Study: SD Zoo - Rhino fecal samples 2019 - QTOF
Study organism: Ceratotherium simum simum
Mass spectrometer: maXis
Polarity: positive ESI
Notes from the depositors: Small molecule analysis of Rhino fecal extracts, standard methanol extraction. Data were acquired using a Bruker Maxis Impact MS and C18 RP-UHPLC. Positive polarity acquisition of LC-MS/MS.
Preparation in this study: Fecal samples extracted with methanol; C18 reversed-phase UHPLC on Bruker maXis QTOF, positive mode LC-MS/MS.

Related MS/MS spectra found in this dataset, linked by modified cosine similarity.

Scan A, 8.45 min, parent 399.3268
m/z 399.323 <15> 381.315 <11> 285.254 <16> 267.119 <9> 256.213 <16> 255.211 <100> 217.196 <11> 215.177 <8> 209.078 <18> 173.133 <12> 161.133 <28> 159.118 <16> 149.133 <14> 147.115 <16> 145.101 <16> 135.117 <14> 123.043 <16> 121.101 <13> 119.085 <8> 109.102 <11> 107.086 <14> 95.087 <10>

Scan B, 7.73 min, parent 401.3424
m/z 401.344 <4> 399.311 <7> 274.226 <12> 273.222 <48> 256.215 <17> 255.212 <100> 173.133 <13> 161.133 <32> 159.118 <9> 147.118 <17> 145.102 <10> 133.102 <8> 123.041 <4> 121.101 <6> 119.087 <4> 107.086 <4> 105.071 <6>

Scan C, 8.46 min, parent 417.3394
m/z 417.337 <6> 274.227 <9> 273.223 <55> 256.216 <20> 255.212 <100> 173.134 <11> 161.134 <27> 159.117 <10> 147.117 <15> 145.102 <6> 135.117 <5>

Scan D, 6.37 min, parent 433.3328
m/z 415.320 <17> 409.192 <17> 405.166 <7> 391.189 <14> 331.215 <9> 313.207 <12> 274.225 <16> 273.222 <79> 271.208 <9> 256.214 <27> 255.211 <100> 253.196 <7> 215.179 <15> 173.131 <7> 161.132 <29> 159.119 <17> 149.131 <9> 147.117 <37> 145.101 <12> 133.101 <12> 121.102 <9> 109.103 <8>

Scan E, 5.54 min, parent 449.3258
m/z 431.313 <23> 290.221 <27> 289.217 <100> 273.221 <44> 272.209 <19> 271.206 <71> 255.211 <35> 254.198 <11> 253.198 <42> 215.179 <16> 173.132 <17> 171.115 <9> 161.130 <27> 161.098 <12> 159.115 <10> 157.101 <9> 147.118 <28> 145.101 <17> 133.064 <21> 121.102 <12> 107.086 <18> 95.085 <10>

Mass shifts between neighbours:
C - B: 15.997 (+O)
D - C: 15.993 (+O)
C - A: 18.013 (+H2O)
E - D: 15.993 (+O)

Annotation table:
C: Level 3: C27H44O3 | [M+H]+ | Tigogenin or isomer | CC1CCC2(OC1)OC1CC3C4CCC5CC(O)CCC5(C)C4CCC3(C)C1C2C
B: The ion is C27H45O2+. Likely class: Steroids and steroid derivatives.
D: Ion C27H45O4+, likely [M+H]+ of C27H44O4; structure open.
A: Fragment formulas: 255.211 C19H27+, 161.133 C12H17+, 145.101 C11H13+. The ion is C27H43O2+.
E: The ion is C27H45O5+.
